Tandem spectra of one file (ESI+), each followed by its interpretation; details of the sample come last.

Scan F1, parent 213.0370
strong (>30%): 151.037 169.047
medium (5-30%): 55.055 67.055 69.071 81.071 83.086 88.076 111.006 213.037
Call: Ion C7H10NaO6+, likely [M+Na]+ of C7H10O6; structure open. RT 118 s.
Possible structures for C7H10O6 [M+Na]+ (probability): O=C(O)CC(=O)CC(O)CC(=O)O (in silico) (11%); CC(=O)C(C(=O)O)C(O)CC(=O)O (in silico) (3%); 5-hydroxy-6-methoxy-3,6-dioxohexanoic acid, COC(=O)C(O)CC(=O)CC(=O)O (3%); something else (83%)
Peak assignments: m/z 55.055 C4H7+; m/z 67.055 C5H7+; m/z 111.006 C3H4NaO3+; m/z 151.037 C6H8NaO3+ (loss of CH2O3); m/z 169.047 C6H10NaO4+ (loss of CO2); m/z 213.037 C7H10NaO6+ (precursor)

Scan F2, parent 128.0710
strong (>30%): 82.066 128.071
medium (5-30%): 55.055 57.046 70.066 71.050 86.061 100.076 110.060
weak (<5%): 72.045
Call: Ion formula C6H10NO2+; adduct and structure open. RT 119 s.
Peak assignments: m/z 55.055 C4H7+ (loss of C2H3NO2); m/z 70.066 C4H8N+ (loss of C2H2O2); m/z 71.050 C4H7O+ (loss of C2H3NO); m/z 72.045 C3H6NO+ (loss of C3H4O); m/z 82.066 C5H8N+ (loss of CH2O2); m/z 86.061 C4H8NO+ (loss of C2H2O); m/z 100.076 C5H10NO+ (loss of CO); m/z 110.060 C6H8NO+ (loss of H2O); m/z 128.071 C6H10NO2+ (precursor)

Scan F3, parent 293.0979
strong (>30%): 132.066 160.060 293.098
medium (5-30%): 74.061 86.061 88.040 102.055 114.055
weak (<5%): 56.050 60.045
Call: [M+H]+, C10H16N2O8, OC(=O)CN(CCN(CC(=O)O)CC(=O)O)CC(=O)O, EDTA [level 2] Isomers are not excluded. RT 119 s.
Peak assignments: m/z 56.050 C3H6N+; m/z 60.045 C2H6NO+; m/z 74.061 C3H8NO+; m/z 86.061 C4H8NO+; m/z 88.040 C3H6NO2+; m/z 102.055 C4H8NO2+; m/z 114.055 C5H8NO2+; m/z 132.066 C5H10NO3+; m/z 160.060 C6H10NO4+ (piece *CCN(CC(=O)O)CC(=O)O); m/z 293.098 C10H17N2O8+ (precursor)

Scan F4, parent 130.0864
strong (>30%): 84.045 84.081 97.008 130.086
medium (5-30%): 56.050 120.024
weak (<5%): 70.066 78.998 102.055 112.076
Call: Ion formula C6H12NO2+; adduct and structure open. RT 119 s.
Possible structures for C6H11NO2 [M+H]+ (probability): Pipecolic acid, O=C(O)C1CCCCN1 (29%); 2-iminohexanoic acid, CCCCC(=N)C(=O)O (4%); 2-imino-3-methylpentanoic acid, CCC(C)C(=N)C(=O)O (3%); something else (64%)
Peak assignments: m/z 56.050 C3H6N+ (loss of C3H6O2); m/z 84.045 C4H6NO+ (loss of C2H6O); m/z 84.081 C5H10N+ (loss of CH2O2); m/z 102.055 C4H8NO2+ (loss of C2H4); m/z 112.076 C6H10NO+ (loss of H2O); m/z 130.086 C6H12NO2+ (precursor)

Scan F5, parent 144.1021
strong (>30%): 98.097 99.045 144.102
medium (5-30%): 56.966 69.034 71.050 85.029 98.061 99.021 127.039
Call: Ion formula C7H14NO2+; adduct and structure open. RT 120 s.
Peak assignments: m/z 69.034 C4H5O+ (loss of C3H9NO); m/z 71.050 C4H7O+ (loss of C3H7NO); m/z 85.029 C4H5O2+ (loss of C3H9N); m/z 98.061 C5H8NO+ (loss of C2H6O); m/z 98.097 C6H12N+ (loss of CH2O2); m/z 99.045 C5H7O2+ (loss of C2H7N); m/z 144.102 C7H14NO2+ (precursor)

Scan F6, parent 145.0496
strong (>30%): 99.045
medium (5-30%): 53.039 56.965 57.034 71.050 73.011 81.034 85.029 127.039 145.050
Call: Ion formula C6H9O4+; adduct and structure open. RT 120 s.
Peak assignments: m/z 53.039 C4H5+ (loss of C2H4O4); m/z 57.034 C3H5O+ (loss of C3H4O3); m/z 71.050 C4H7O+ (loss of C2H2O3); m/z 81.034 C5H5O+ (loss of CH2O2 + H2O); m/z 85.029 C4H5O2+ (loss of C2H4O2); m/z 99.045 C5H7O2+ (loss of CH2O2); m/z 127.039 C6H7O3+ (loss of H2O); m/z 145.050 C6H9O4+ (precursor)

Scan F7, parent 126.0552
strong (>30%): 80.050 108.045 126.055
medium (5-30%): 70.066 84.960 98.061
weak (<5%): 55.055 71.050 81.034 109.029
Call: Ion formula C6H8NO2+; adduct and structure open. RT 120 s.
Peak assignments: m/z 70.066 C4H8N+ (loss of C2O2); m/z 80.050 C5H6N+ (loss of CH2O2); m/z 98.061 C5H8NO+ (loss of CO); m/z 108.045 C6H6NO+ (loss of H2O); m/z 126.055 C6H8NO2+ (precursor)

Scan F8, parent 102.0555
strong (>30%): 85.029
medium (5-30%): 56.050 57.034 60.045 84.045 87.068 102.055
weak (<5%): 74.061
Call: Ion formula C4H8NO2+; adduct and structure open. RT 121 s.
Peak assignments: m/z 56.050 C3H6N+ (loss of CH2O2); m/z 57.034 C3H5O+ (loss of CH3NO); m/z 60.045 C2H6NO+ (loss of C2H2O); m/z 74.061 C3H8NO+ (loss of CO); m/z 84.045 C4H6NO+ (loss of H2O); m/z 85.029 C4H5O2+ (loss of NH3); m/z 102.055 C4H8NO2+ (precursor)

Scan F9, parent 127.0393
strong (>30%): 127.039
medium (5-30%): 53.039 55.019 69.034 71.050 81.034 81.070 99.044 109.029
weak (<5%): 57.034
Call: Ion formula C6H7O3+; adduct and structure open. RT 123 s.
Peak assignments: m/z 53.039 C4H5+ (loss of C2H2O3); m/z 55.019 C3H3O+ (loss of C3H4O2); m/z 57.034 C3H5O+ (loss of C3H2O2); m/z 69.034 C4H5O+ (loss of C2H2O2); m/z 71.050 C4H7O+ (loss of C2O2); m/z 81.034 C5H5O+ (loss of CH2O2); m/z 99.044 C5H7O2+ (loss of CO); m/z 109.029 C6H5O2+ (loss of H2O); m/z 127.039 C6H7O3+ (precursor)

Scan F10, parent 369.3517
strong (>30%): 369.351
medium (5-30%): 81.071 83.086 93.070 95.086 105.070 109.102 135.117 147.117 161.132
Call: Ion formula C27H45+; adduct and structure open. Class: Steroids and steroid derivatives. RT 124 s.
Possible structures (probability): Cholestan-3-One, CC(C)CCCC(C)C1CCC2C3CCC4CC(=O)CCC4(C)C3CCC12C as [M+H-H2O]+ (18%); 5-beta-cholestan-3-beta,6-beta-diol, CC(C)CCCC(C)C1CCC2C3CC(O)C4CC(O)CCC4(C)C3CCC12C as [M+H-2H2O]+ (7%); 5beta-cholestane-3alpha,7alpha-diol, CC(C)CCCC(C)C1CCC2C3C(O)CC4CC(O)CCC4(C)C3CCC12C as [M+H-2H2O]+ (6%); 5alpha-Hydroxycholesterol, CC(C)CCCC(C)C1CCC2C3CCC4(O)CC(O)CCC4(C)C3CCC12C as [M+H-2H2O]+ (6%); CC(C)CCCC(C)C1CCC2C3CCC4CC(O)CC(O)C4(C)C3CCC12C as [M+H-2H2O]+ (5%); something else (58%)
Peak assignments: m/z 81.071 C6H9+; m/z 83.086 C6H11+; m/z 93.070 C7H9+; m/z 95.086 C7H11+; m/z 105.070 C8H9+; m/z 109.102 C8H13+; m/z 135.117 C10H15+; m/z 147.117 C11H15+; m/z 161.132 C12H17+; m/z 369.351 C27H45+ (precursor)

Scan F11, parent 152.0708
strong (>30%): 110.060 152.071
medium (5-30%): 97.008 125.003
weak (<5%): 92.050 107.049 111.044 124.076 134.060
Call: Level 3: C8H9NO2 | [M+H]+ | Acetaminophen or isomer | CC(=O)Nc1ccc(O)cc1 The spectrum does not separate it from 3-Acetamidophenol (CC(=O)Nc1cccc(O)c1). RT 124 s.
Peak assignments: m/z 92.050 C6H6N+ (loss of C2H4O2); m/z 110.060 C6H8NO+ (loss of C2H2O); m/z 111.044 C6H7O2+ (loss of C2H3N); m/z 134.060 C8H8NO+ (loss of H2O); m/z 152.071 C8H10NO2+ (precursor)

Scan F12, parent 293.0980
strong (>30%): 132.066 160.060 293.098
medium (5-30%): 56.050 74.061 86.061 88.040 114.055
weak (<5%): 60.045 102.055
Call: Putatively EDTA (C10H16N2O8, [M+H]+): O=C(O)CN(CCN(CC(=O)O)CC(=O)O)CC(=O)O. RT 125 s.
Peak assignments: m/z 56.050 C3H6N+; m/z 60.045 C2H6NO+; m/z 74.061 C3H8NO+; m/z 86.061 C4H8NO+; m/z 88.040 C3H6NO2+; m/z 102.055 C4H8NO2+; m/z 114.055 C5H8NO2+; m/z 132.066 C5H10NO3+; m/z 160.060 C6H10NO4+ (piece *CCN(CC(=O)O)CC(=O)O); m/z 293.098 C10H17N2O8+ (precursor)

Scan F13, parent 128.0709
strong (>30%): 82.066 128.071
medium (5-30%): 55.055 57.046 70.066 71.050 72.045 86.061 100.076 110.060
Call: Ion formula C6H10NO2+; adduct and structure open. RT 125 s.
Peak assignments: m/z 55.055 C4H7+ (loss of C2H3NO2); m/z 70.066 C4H8N+ (loss of C2H2O2); m/z 71.050 C4H7O+ (loss of C2H3NO); m/z 72.045 C3H6NO+ (loss of C3H4O); m/z 82.066 C5H8N+ (loss of CH2O2); m/z 86.061 C4H8NO+ (loss of C2H2O); m/z 100.076 C5H10NO+ (loss of CO); m/z 110.060 C6H8NO+ (loss of H2O); m/z 128.071 C6H10NO2+ (precursor)

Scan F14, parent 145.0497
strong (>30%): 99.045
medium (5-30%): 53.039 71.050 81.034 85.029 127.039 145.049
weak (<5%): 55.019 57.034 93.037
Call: Ion formula C6H9O4+; adduct and structure open. RT 126 s.
Peak assignments: m/z 53.039 C4H5+ (loss of C2H4O4); m/z 55.019 C3H3O+ (loss of C3H6O3); m/z 57.034 C3H5O+ (loss of C3H4O3); m/z 71.050 C4H7O+ (loss of C2H2O3); m/z 81.034 C5H5O+ (loss of CH2O2 + H2O); m/z 85.029 C4H5O2+ (loss of C2H4O2); m/z 99.045 C5H7O2+ (loss of CH2O2); m/z 127.039 C6H7O3+ (loss of H2O); m/z 145.049 C6H9O4+ (precursor)

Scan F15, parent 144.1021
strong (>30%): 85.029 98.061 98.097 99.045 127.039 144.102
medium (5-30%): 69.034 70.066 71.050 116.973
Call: Ion formula C7H14NO2+; adduct and structure open. RT 126 s.
Peak assignments: m/z 69.034 C4H5O+ (loss of C3H9NO); m/z 70.066 C4H8N+ (loss of C3H6O2); m/z 71.050 C4H7O+ (loss of C3H7NO); m/z 85.029 C4H5O2+ (loss of C3H9N); m/z 98.061 C5H8NO+ (loss of C2H6O); m/z 98.097 C6H12N+ (loss of CH2O2); m/z 99.045 C5H7O2+ (loss of C2H7N); m/z 144.102 C7H14NO2+ (precursor)

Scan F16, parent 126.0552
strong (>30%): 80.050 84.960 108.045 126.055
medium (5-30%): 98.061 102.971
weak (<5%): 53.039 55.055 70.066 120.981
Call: Ion C6H8NO2+, likely [M+H]+ of C6H7NO2; structure open. RT 126 s.
Possible structures for C6H7NO2 [M+H]+ (probability): 4-aminobenzene-1,3-diol, Nc1ccc(O)cc1O (9%); 4-Aminocatechol, Nc1ccc(O)c(O)c1 (9%); 3-aminobenzene-1,2-diol, Nc1cccc(O)c1O (7%); 2-aminobenzene-1,3-diol, Nc1c(O)cccc1O (5%); aminohydroquinone, Nc1cc(O)ccc1O (4%); something else (66%)
Peak assignments: m/z 80.050 C5H6N+ (loss of CH2O2); m/z 98.061 C5H8NO+ (loss of CO); m/z 108.045 C6H6NO+ (loss of H2O); m/z 126.055 C6H8NO2+ (precursor)

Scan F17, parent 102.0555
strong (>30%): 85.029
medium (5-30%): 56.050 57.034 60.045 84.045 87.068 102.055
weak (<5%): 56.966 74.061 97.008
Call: Ion formula C4H8NO2+; adduct and structure open. RT 127 s.
Peak assignments: m/z 56.050 C3H6N+ (loss of CH2O2); m/z 57.034 C3H5O+ (loss of CH3NO); m/z 60.045 C2H6NO+ (loss of C2H2O); m/z 74.061 C3H8NO+ (loss of CO); m/z 84.045 C4H6NO+ (loss of H2O); m/z 85.029 C4H5O2+ (loss of NH3); m/z 102.055 C4H8NO2+ (precursor)

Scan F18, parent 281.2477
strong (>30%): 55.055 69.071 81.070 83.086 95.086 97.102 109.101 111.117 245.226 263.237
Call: Ion formula C18H33O2+; adduct and structure open. Class: Fatty Acyls. RT 128 s.
Peak assignments: m/z 55.055 C4H7+; m/z 69.071 C5H9+; m/z 81.070 C6H9+; m/z 83.086 C6H11+; m/z 95.086 C7H11+; m/z 97.102 C7H13+; m/z 109.101 C8H13+; m/z 111.117 C8H15+

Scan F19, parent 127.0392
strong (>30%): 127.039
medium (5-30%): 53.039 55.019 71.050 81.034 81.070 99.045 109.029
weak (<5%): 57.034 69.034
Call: Ion formula C6H7O3+; adduct and structure open. RT 129 s.
Peak assignments: m/z 53.039 C4H5+ (loss of C2H2O3); m/z 55.019 C3H3O+ (loss of C3H4O2); m/z 57.034 C3H5O+ (loss of C3H2O2); m/z 69.034 C4H5O+ (loss of C2H2O2); m/z 71.050 C4H7O+ (loss of C2O2); m/z 81.034 C5H5O+ (loss of CH2O2); m/z 99.045 C5H7O2+ (loss of CO); m/z 109.029 C6H5O2+ (loss of H2O); m/z 127.039 C6H7O3+ (precursor)

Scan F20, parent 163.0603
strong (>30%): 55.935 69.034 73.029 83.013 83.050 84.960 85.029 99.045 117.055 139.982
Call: Ion formula C6H11O5+; adduct and structure open. RT 130 s.
Peak assignments: m/z 69.034 C4H5O+ (loss of C2H6O4); m/z 73.029 C3H5O2+ (loss of C3H6O3); m/z 83.013 C4H3O2+ (loss of C2H8O3); m/z 83.050 C5H7O+ (loss of CH4O4); m/z 85.029 C4H5O2+ (loss of C2H6O3); m/z 99.045 C5H7O2+ (loss of CH2O2 + H2O); m/z 117.055 C5H9O3+ (loss of CH2O2)

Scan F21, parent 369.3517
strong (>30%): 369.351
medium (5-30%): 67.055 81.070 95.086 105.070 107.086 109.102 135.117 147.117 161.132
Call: Ion formula C27H45+; adduct and structure open. RT 130 s.
Possible structures (probability): Cholestan-3-One, CC(C)CCCC(C)C1CCC2C3CCC4CC(=O)CCC4(C)C3CCC12C as [M+H-H2O]+ (18%); 5-beta-cholestan-3-beta,6-beta-diol, CC(C)CCCC(C)C1CCC2C3CC(O)C4CC(O)CCC4(C)C3CCC12C as [M+H-2H2O]+ (7%); 5beta-cholestane-3alpha,7alpha-diol, CC(C)CCCC(C)C1CCC2C3C(O)CC4CC(O)CCC4(C)C3CCC12C as [M+H-2H2O]+ (6%); 5alpha-Hydroxycholesterol, CC(C)CCCC(C)C1CCC2C3CCC4(O)CC(O)CCC4(C)C3CCC12C as [M+H-2H2O]+ (6%); CC(C)CCCC(C)C1CCC2C3CCC4CC(O)CC(O)C4(C)C3CCC12C as [M+H-2H2O]+ (5%); something else (58%)
Peak assignments: m/z 67.055 C5H7+; m/z 81.070 C6H9+; m/z 95.086 C7H11+; m/z 105.070 C8H9+; m/z 107.086 C8H11+; m/z 109.102 C8H13+; m/z 135.117 C10H15+; m/z 147.117 C11H15+; m/z 161.132 C12H17+; m/z 369.351 C27H45+ (precursor)

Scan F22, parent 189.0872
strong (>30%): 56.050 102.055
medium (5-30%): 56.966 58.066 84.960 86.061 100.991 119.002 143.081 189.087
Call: Ion formula C7H13N2O4+; adduct and structure open. May be an in-source fragment. RT 131 s.
Peak assignments: m/z 56.050 C3H6N+; m/z 58.066 C3H8N+; m/z 86.061 C4H8NO+; m/z 102.055 C4H8NO2+ (loss of C3H5NO2); m/z 143.081 C6H11N2O2+ (loss of CH2O2); m/z 189.087 C7H13N2O4+ (precursor)

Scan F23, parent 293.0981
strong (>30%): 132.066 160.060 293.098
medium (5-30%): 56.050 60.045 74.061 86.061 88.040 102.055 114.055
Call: Level 2: EDTA | C10H16N2O8 | [M+H]+ | O=C(O)CN(CCN(CC(=O)O)CC(=O)O)CC(=O)O. RT 131 s.
Peak assignments: m/z 56.050 C3H6N+; m/z 60.045 C2H6NO+; m/z 74.061 C3H8NO+; m/z 86.061 C4H8NO+; m/z 88.040 C3H6NO2+; m/z 102.055 C4H8NO2+; m/z 114.055 C5H8NO2+; m/z 132.066 C5H10NO3+; m/z 160.060 C6H10NO4+ (piece *CCN(CC(=O)O)CC(=O)O); m/z 293.098 C10H17N2O8+ (precursor)

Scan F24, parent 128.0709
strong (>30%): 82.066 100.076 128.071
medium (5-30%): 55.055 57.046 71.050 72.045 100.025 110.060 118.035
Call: Ion formula C6H10NO2+; adduct and structure open. RT 131 s.
Peak assignments: m/z 55.055 C4H7+ (loss of C2H3NO2); m/z 71.050 C4H7O+ (loss of C2H3NO); m/z 72.045 C3H6NO+ (loss of C3H4O); m/z 82.066 C5H8N+ (loss of CH2O2); m/z 100.076 C5H10NO+ (loss of CO); m/z 110.060 C6H8NO+ (loss of H2O); m/z 128.071 C6H10NO2+ (precursor)

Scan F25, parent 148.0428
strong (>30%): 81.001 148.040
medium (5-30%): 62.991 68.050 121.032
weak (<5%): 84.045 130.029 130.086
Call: No annotation. RT 131 s.

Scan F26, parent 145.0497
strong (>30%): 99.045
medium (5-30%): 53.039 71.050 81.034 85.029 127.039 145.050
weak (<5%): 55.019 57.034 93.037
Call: Ion formula C6H9O4+; adduct and structure open. RT 132 s.
Peak assignments: m/z 53.039 C4H5+ (loss of C2H4O4); m/z 57.034 C3H5O+ (loss of C3H4O3); m/z 71.050 C4H7O+ (loss of C2H2O3); m/z 81.034 C5H5O+ (loss of CH2O2 + H2O); m/z 85.029 C4H5O2+ (loss of C2H4O2); m/z 99.045 C5H7O2+ (loss of CH2O2); m/z 127.039 C6H7O3+ (loss of H2O); m/z 145.050 C6H9O4+ (precursor)

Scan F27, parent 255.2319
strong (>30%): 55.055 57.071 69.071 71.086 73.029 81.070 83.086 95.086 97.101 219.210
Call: Ion formula C16H31O2+; adduct and structure open. RT 132 s.
Peak assignments: m/z 55.055 C4H7+; m/z 57.071 C4H9+; m/z 69.071 C5H9+; m/z 71.086 C5H11+; m/z 73.029 C3H5O2+; m/z 81.070 C6H9+; m/z 83.086 C6H11+; m/z 95.086 C7H11+; m/z 97.101 C7H13+

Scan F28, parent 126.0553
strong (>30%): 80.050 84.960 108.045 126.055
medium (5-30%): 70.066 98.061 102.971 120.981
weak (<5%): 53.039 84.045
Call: Ion C6H8NO2+, likely [M+H]+ of C6H7NO2; structure open. Class: Phenols. RT 132 s.
Possible structures for C6H7NO2 [M+H]+ (probability): 4-aminobenzene-1,3-diol, Nc1ccc(O)cc1O (9%); 4-Aminocatechol, Nc1ccc(O)c(O)c1 (9%); 3-aminobenzene-1,2-diol, Nc1cccc(O)c1O (7%); 2-aminobenzene-1,3-diol, Nc1c(O)cccc1O (5%); aminohydroquinone, Nc1cc(O)ccc1O (4%); something else (66%)
Peak assignments: m/z 53.039 C4H5+ (loss of C2H3NO2); m/z 70.066 C4H8N+ (loss of C2O2); m/z 80.050 C5H6N+ (loss of CH2O2); m/z 98.061 C5H8NO+ (loss of CO); m/z 108.045 C6H6NO+ (loss of H2O); m/z 126.055 C6H8NO2+ (precursor)

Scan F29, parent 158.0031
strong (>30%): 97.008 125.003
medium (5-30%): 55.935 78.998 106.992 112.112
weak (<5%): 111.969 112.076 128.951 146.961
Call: Not annotated. RT 133 s.

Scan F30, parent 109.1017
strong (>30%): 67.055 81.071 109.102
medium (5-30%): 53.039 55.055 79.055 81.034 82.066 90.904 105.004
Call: Ion formula C8H13+; adduct and structure open. RT 134 s.
Peak assignments: m/z 53.039 C4H5+ (loss of C4H8); m/z 55.055 C4H7+ (loss of C4H6); m/z 67.055 C5H7+ (loss of C3H6); m/z 79.055 C6H7+ (loss of C2H6); m/z 81.071 C6H9+ (loss of C2H4); m/z 109.102 C8H13+ (precursor)

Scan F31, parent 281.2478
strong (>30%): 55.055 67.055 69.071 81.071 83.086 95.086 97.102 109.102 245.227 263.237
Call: Ion formula C18H33O2+; adduct and structure open. RT 134 s.
Peak assignments: m/z 55.055 C4H7+; m/z 67.055 C5H7+; m/z 69.071 C5H9+; m/z 81.071 C6H9+; m/z 83.086 C6H11+; m/z 95.086 C7H11+; m/z 97.102 C7H13+; m/z 109.102 C8H13+; m/z 245.227 C18H29+ (loss of 2 H2O); m/z 263.237 C18H31O+ (loss of H2O)

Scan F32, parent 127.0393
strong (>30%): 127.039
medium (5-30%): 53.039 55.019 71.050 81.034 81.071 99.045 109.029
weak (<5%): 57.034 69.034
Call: Ion formula C6H7O3+; adduct and structure open. RT 135 s.
Peak assignments: m/z 53.039 C4H5+ (loss of C2H2O3); m/z 55.019 C3H3O+ (loss of C3H4O2); m/z 57.034 C3H5O+ (loss of C3H2O2); m/z 69.034 C4H5O+ (loss of C2H2O2); m/z 71.050 C4H7O+ (loss of C2O2); m/z 81.034 C5H5O+ (loss of CH2O2); m/z 99.045 C5H7O2+ (loss of CO); m/z 109.029 C6H5O2+ (loss of H2O); m/z 127.039 C6H7O3+ (precursor)

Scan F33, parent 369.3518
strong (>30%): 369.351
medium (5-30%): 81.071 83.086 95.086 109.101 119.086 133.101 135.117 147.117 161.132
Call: Ion formula C27H45+; adduct and structure open. Class: Steroids and steroid derivatives. RT 136 s.
Possible structures (probability): Cholestan-3-One, CC(C)CCCC(C)C1CCC2C3CCC4CC(=O)CCC4(C)C3CCC12C as [M+H-H2O]+ (18%); 5-beta-cholestan-3-beta,6-beta-diol, CC(C)CCCC(C)C1CCC2C3CC(O)C4CC(O)CCC4(C)C3CCC12C as [M+H-2H2O]+ (7%); 5beta-cholestane-3alpha,7alpha-diol, CC(C)CCCC(C)C1CCC2C3C(O)CC4CC(O)CCC4(C)C3CCC12C as [M+H-2H2O]+ (6%); 5alpha-Hydroxycholesterol, CC(C)CCCC(C)C1CCC2C3CCC4(O)CC(O)CCC4(C)C3CCC12C as [M+H-2H2O]+ (6%); CC(C)CCCC(C)C1CCC2C3CCC4CC(O)CC(O)C4(C)C3CCC12C as [M+H-2H2O]+ (5%); something else (58%)
Peak assignments: m/z 81.071 C6H9+; m/z 83.086 C6H11+; m/z 95.086 C7H11+; m/z 109.101 C8H13+; m/z 119.086 C9H11+; m/z 133.101 C10H13+; m/z 135.117 C10H15+; m/z 147.117 C11H15+; m/z 161.132 C12H17+; m/z 369.351 C27H45+ (precursor)

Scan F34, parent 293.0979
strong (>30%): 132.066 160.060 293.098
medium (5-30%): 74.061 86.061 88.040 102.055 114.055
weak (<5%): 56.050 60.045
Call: EDTA, C10H16N2O8, [M+H]+, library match (level 2). SMILES O=C(O)CN(CCN(CC(=O)O)CC(=O)O)CC(=O)O. RT 137 s.
Peak assignments: m/z 56.050 C3H6N+; m/z 60.045 C2H6NO+; m/z 74.061 C3H8NO+; m/z 86.061 C4H8NO+; m/z 88.040 C3H6NO2+; m/z 102.055 C4H8NO2+; m/z 114.055 C5H8NO2+; m/z 132.066 C5H10NO3+; m/z 160.060 C6H10NO4+ (piece *CCN(CC(=O)O)CC(=O)O); m/z 293.098 C10H17N2O8+ (precursor)

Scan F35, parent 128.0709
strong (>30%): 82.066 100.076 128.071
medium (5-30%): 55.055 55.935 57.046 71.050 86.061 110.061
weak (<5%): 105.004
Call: Ion formula C6H10NO2+; adduct and structure open. RT 138 s.
Peak assignments: m/z 55.055 C4H7+ (loss of C2H3NO2); m/z 71.050 C4H7O+ (loss of C2H3NO); m/z 82.066 C5H8N+ (loss of CH2O2); m/z 86.061 C4H8NO+ (loss of C2H2O); m/z 100.076 C5H10NO+ (loss of CO); m/z 110.061 C6H8NO+ (loss of H2O); m/z 128.071 C6H10NO2+ (precursor)

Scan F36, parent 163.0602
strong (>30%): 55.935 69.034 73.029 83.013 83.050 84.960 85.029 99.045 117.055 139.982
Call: Ion formula C6H11O5+; adduct and structure open. RT 138 s.
Peak assignments: m/z 69.034 C4H5O+ (loss of C2H6O4); m/z 73.029 C3H5O2+ (loss of C3H6O3); m/z 83.013 C4H3O2+ (loss of C2H8O3); m/z 83.050 C5H7O+ (loss of CH4O4); m/z 85.029 C4H5O2+ (loss of C2H6O3); m/z 99.045 C5H7O2+ (loss of CH2O2 + H2O); m/z 117.055 C5H9O3+ (loss of CH2O2)

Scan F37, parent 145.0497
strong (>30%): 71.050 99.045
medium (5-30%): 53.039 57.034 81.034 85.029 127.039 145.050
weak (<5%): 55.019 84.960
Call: Ion formula C6H9O4+; adduct and structure open. RT 138 s.
Peak assignments: m/z 53.039 C4H5+ (loss of C2H4O4); m/z 55.019 C3H3O+ (loss of C3H6O3); m/z 57.034 C3H5O+ (loss of C3H4O3); m/z 71.050 C4H7O+ (loss of C2H2O3); m/z 81.034 C5H5O+ (loss of CH2O2 + H2O); m/z 85.029 C4H5O2+ (loss of C2H4O2); m/z 99.045 C5H7O2+ (loss of CH2O2); m/z 127.039 C6H7O3+ (loss of H2O); m/z 145.050 C6H9O4+ (precursor)

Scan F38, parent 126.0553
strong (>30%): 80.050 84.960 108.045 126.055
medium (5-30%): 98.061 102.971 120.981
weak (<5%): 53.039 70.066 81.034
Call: Ion C6H8NO2+, likely [M+H]+ of C6H7NO2; structure open. Class: Phenols. RT 139 s.
Possible structures for C6H7NO2 [M+H]+ (probability): 4-aminobenzene-1,3-diol, Nc1ccc(O)cc1O (9%); 4-Aminocatechol, Nc1ccc(O)c(O)c1 (9%); 3-aminobenzene-1,2-diol, Nc1cccc(O)c1O (7%); 2-aminobenzene-1,3-diol, Nc1c(O)cccc1O (5%); aminohydroquinone, Nc1cc(O)ccc1O (4%); something else (66%)
Peak assignments: m/z 70.066 C4H8N+ (loss of C2O2); m/z 80.050 C5H6N+ (loss of CH2O2); m/z 98.061 C5H8NO+ (loss of CO); m/z 108.045 C6H6NO+ (loss of H2O); m/z 126.055 C6H8NO2+ (precursor)

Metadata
Species: Homo sapiens
Study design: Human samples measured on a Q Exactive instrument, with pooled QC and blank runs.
Sample metadata: method: Q Exactive
Dataset: data grenoble-08-06-2020-blabla
MassIVE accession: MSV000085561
